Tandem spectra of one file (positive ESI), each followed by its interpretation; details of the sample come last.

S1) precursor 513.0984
117.0343 5 C8H5O+
119.0862 4 C9H11+
145.0265 20
177.0535 67 C10H9O3+
178.0584 13
199.0345 24 C10H8NaO3+
272.0211 3
319.0409 4
333.0847 6
337.0528 49
338.0504 6
348.1086 19
349.1118 3
510.1593 7
510.1913 5
511.1653 3
511.2971 4
513.0998 100 C23H22NaO12+ precursor
Assignment: Ion C23H22NaO12+, likely [M+Na]+ of C23H22O12; structure open. tR 203 s.

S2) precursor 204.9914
120.0532 5
127.0162 62
128.0169 6
129.0108 8 C6H6ClO+ (CHClN2 lost)
159.0787 5
159.9742 8
160.0172 6
161.9830 43
162.9867 8
163.9818 4
178.0549 8
181.0157 5
187.9600 13
189.9650 7
204.9926 100 C7H7Cl2N2O+ precursor
Assignment: Level 2: C7H6Cl2N2O | [M+H]+ | NC(=O)Nc1ccc(Cl)c(Cl)c1. Belongs to Benzenoids / Benzene and substituted derivatives. tR 220 s.

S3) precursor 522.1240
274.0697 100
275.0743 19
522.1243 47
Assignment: Unknown. tR 225 s.

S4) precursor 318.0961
246.0367 16 C12H8NO5+ (C4H8O lost)
247.0409 3
260.0529 4 C13H10NO5+ (C3H6O lost)
261.0617 2
282.1481 4
288.0492 12 C14H10NO6+ (C2H6 lost)
303.0726 35
304.0826 3 C15H14NO6+ (CH2 lost)
316.1561 1
318.0962 100 C16H16NO6+ precursor
Assignment: Ion C16H16NO6+, likely [M+H]+ of C16H15NO6; structure open. tR 226 s.

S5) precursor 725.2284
389.0857 36 C19H17O9+
390.0871 5
404.1085 7
419.1320 100 C21H23O9+
420.1367 25
421.1366 7
725.2268 35 C33H41O18+ precursor
Assignment: Ion C33H41O18+, likely [M+H]+ of C33H40O18; structure open. Likely class: Flavonoids. tR 245 s.
Possible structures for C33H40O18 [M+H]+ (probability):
- Natsudaidain 3-(4-O-3-hydroxy-3-methylglutaroylglucoside), COc1ccc(-c2oc3c(OC)c(OC)c(OC)c(OC)c3c(=O)c2OC2OC(CO)C(OC(=O)CC(C)(O)CC(=O)O)C(O)C2O)cc1OC: 0.43
- COc1ccc(-c2oc3c(OC)c(OC)c(OC)c(OC)c3c(=O)c2OC2OC(COC(=O)CC(C)(O)CC(=O)O)C(O)C(O)C2O)cc1OC: 0.36
- other: 0.21

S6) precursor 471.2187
111.0420 1
129.0544 1 C6H9O3+
169.0853 1 C9H13O3+
227.0882 12
228.0872 1
245.1348 4
246.1450 1
267.1194 7
268.1120 1
367.1793 1
377.7007 1
424.1317 1
427.2070 1
471.2186 100 C21H36NaO10+ precursor
Assignment: Ion C21H36NaO10+, likely [M+Na]+ of C21H36O10; structure open. tR 253 s.

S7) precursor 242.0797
144.0742 1
160.9616 1
161.0633 1
170.0603 1 C11H8NO+ (C3H4O2 lost)
171.0600 1
179.0373 1
189.0600 2
196.0729 2 C13H10NO+ (CH2O2 lost)
197.0200 1
200.0701 9 C12H10NO2+ (C2H2O lost)
201.0471 1
214.0821 2
218.0811 1
222.1175 1
224.0669 1
225.1496 1
227.0563 13
242.0797 100 C14H12NO3+ precursor
Assignment: Ion formula C14H12NO3+; adduct and structure open. tR 253 s.

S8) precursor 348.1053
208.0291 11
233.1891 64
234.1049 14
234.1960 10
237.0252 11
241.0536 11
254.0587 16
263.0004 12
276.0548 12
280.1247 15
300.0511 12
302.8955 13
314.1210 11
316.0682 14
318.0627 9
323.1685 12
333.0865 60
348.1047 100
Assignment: No annotation. tR 261 s.

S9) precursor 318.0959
186.0512 6
199.0583 2 C9H11O5+ (C7H5NO lost)
200.0737 2
214.0483 2 C12H8NO3+ (C4H8O3 lost)
228.0636 2 C13H10NO3+ (C3H6O3 lost)
229.0744 11
242.0402 2
257.0356 2
257.0665 14
258.0739 2 C14H12NO4+ (C2H4O2 lost)
274.0700 2 C14H12NO5+ (C2H4O lost)
275.7812 2
285.0628 17
286.0639 3
302.0630 7 C15H12NO6+ (CH4 lost)
303.0730 14
305.0762 2
318.0962 100 C16H16NO6+ precursor
Assignment: Ion C16H16NO6+, likely [M+H]+ of C16H15NO6; structure open. Likely class: Quinolines and derivatives. tR 264 s.

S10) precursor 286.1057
168.0794 2 C12H10N+ (C4H6O4 lost)
182.0574 3 C12H8NO+ (C4H8O3 lost)
197.0801 4 C10H13O4+ (C6H3N lost)
223.0588 3
225.0775 20
226.0810 3
227.0510 1
228.0630 5 C13H10NO3+ (C3H6O lost)
241.0672 1
242.0770 3
243.0481 1
253.0714 19
254.0735 4
270.0693 2
271.0823 28
272.0840 5
282.0944 1
286.1054 100 C16H16NO4+ precursor
Assignment: Ion C16H16NO4+, likely [M+H]+ of C16H15NO4; structure open. tR 295 s.
Possible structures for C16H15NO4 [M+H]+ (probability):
- Arborinine, COc1cc2c(c(O)c1OC)c(=O)c1ccccc1n2C: 0.12
- 2-hydroxy-1,3-dimethoxy-10-methylacridin-9-one, COc1cc2c(c(OC)c1O)c(=O)c1ccccc1n2C: 0.03
- other: 0.85

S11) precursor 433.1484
196.1101 2
213.0488 2
243.0653 2 C14H11O4+ (C8H14O5 lost)
311.0560 5
345.0553 3 C17H13O8+ (C5H12O lost)
357.0638 4
360.0814 3
373.0598 2
385.0684 2
387.0774 4
388.0811 2
400.1217 2
403.0557 3
403.1017 34 C20H19O9+ (C2H6 lost)
404.1028 9
405.1064 2
418.1212 5
433.1491 100 C22H25O9+ precursor
Assignment: Ion C22H25O9+, likely [M+H]+ of C22H24O9; structure open. Likely class: Flavonoids. tR 331 s.
Possible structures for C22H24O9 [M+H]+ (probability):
- COc1c(O)ccc2c(C3OC(CO)C(O)C(O)C3O)c3cc(C)cc(O)c3c(O)c12: 0.09
- Agecorynin C, COc1cc(OC)c(-c2cc(=O)c3c(OC)c(OC)c(OC)c(OC)c3o2)cc1OC: 0.06
- other: 0.85

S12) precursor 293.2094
81.0680 4 C6H9+
95.0854 5 C7H11+ (C11H18O3 lost)
121.0665 6
131.0848 5 C10H11+ (C8H18O3 lost)
133.1008 5 C10H13+ (C8H16O3 lost)
145.1015 4 C11H13+ (C7H16O3 lost)
147.1142 4
149.1310 3 C11H17+ (C7H12O3 lost)
219.1391 3
231.1703 5
233.1588 4
247.2022 5 C17H27O+ (CH2O2 lost)
251.0688 8
257.1893 13 C18H25O+ (2 H2O lost)
275.1978 67 C18H27O2+ (H2O lost)
276.2044 15
277.2059 5
293.2090 100 C18H29O3+ precursor
Assignment: Ion formula C18H29O3+; adduct and structure open. tR 388 s.

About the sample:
Organism or sample type: Citrus sinensis
Mass spectrometer: maXis 4G
Preparation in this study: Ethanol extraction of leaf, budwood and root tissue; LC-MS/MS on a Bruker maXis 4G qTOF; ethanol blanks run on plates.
Strain: Valencia scion
Genotype: rootstock Swingle
Setting: orchard grove
Disease rating: 5
Material: Roots
Extract: ethanol
Data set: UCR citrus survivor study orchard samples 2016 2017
